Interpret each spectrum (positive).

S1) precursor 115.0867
55.055 <690>(C4H7+ loss of CH4N2O) 56.014 <56>(C2H2NO+ loss of C3H9N) 70.065 <109>(C4H8N+ loss of CH3NO)
72.081 <610>(C4H10N+ loss of HNCO) 73.040 <69>(C2H5N2O+ loss of C3H6) 98.060 <999>(C5H8NO+ loss of NH3)
98.097 <39> 115.087 <337>(C5H11N2O+ (precursor))
Best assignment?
Composition C5H11N2O+; not identified further. Retention time: 7.5 min. Energy setting: 30.

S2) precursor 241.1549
58.065 <8>(C3H8N+) 84.081 <6>(C5H10N+) 128.107 <10>(C7H14NO+)
150.066 <5> 196.072 <6> 196.097 <9>(C10H14NO3+ loss of C2H7N)
241.155 <999>(C12H21N2O3+ (precursor))
Annotation?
Composition C12H21N2O3+; not identified further. Retention time: 7.5 min. Energy setting: 30.

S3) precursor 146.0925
60.056 <213> 61.011 <44> 72.081 <117>
86.060 <486>(C4H8NO+ loss of CH4N2O) 87.044 <649>(C4H7O2+ (piece *CCCC(=O)O)) 104.071 <170>(C4H10NO2+ loss of CH2N2)
111.055 <49>(C5H7N2O+ loss of H2O + NH3) 128.082 <118>(C5H10N3O+ loss of H2O) 129.066 <39>(C5H9N2O2+ loss of NH3)
146.093 <999>(C5H12N3O2+ (precursor))
Annotation?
[M+H]+ of 4-guanidinobutanoic acid (C5H11N3O2); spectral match. C(CCC(=O)O)N=C(N)N. Belongs to Organic acids and derivatives / Carboxylic acids and derivatives. Retention time: 7.5 min. Energy setting: 30.

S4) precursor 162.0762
56.050 <90>(C3H6N+) 82.065 <122> 84.045 <999>(C4H6NO+ loss of C2H6O3)
87.026 <252> 102.055 <90>(C4H8NO2+ (piece *CCC(N)C(=O)O)) 103.058 <51>
116.071 <886>(C5H10NO2+ loss of CH2O2) 130.050 <440>(C5H8NO3+ loss of CH4O) 145.050 <130>(C6H9O4+ loss of NH3)
162.076 <195>(C6H12NO4+ (precursor))
Annotation?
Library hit: Glutamic acid gamma methyl ester; C6H11NO4; [M+H]+; C(=O)(CCC(N)C(=O)O)OC. Retention time: 7.4 min. Energy setting: 30.

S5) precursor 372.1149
61.011 <163>(C2H5S+) 67.054 <92>(C5H7+) 69.070 <78>(C5H9+)
84.081 <77>(C5H10N+) 85.028 <89>(C4H5O2+) 96.081 <275>(C6H10N+)
97.089 <767> 142.069 <892>(C7H12NS+) 143.076 <491>
210.062 <999>(C7H16NO2S2+)
Best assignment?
Ion C13H26NO7S2+, likely [M+H]+ of C13H25NO7S2; structure open. Retention time: 7.5 min. Energy setting: 30.

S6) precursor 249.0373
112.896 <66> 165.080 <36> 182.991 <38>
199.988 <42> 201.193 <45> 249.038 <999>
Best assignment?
Not annotated. Retention time: 7.4 min. Energy setting: 30.

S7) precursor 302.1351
81.045 <45>(C4H5N2+) 122.071 <121>(C6H8N3+) 140.082 <667>(C6H10N3O+)
302.135 <999>(C12H20N3O6+ (precursor))
What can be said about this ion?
Ion C12H20N3O6+, likely [M+H]+ of C12H19N3O6; structure open. Retention time: 7.5 min. Energy setting: 30.
Chance of each structure for C12H19N3O6 [M+H]+: 0.16 Cc1ncc(COC2OC(CO)C(O)C(O)C2O)c(N)n1 (in silico); 0.84 something else

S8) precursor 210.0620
61.011 <193>(C2H5S+) 67.054 <113>(C5H7+) 69.070 <125>(C5H9+)
82.065 <89>(C5H8N+) 94.065 <76>(C6H8N+) 96.081 <321>(C6H10N+)
97.089 <999> 142.069 <319>(C7H12NS+ loss of H4O2S) 143.076 <193>
146.064 <79>(C6H12NOS+ loss of CH4OS)
Which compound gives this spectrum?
Formula only (level 4): ion C7H16NO2S2+; adduct uncertain. Co-elutes with S5, which gives this ion as a fragment: possibly formed in the source. Retention time: 7.5 min. Energy setting: 30.

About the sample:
Organism or sample type: Arabidopsis thaliana
Instrument: Thermo Q Exactive HF hybrid Orbitrap
Sample: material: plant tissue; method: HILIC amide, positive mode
Title: Arabidopsis Nit1 knockout metabolomics
Accession: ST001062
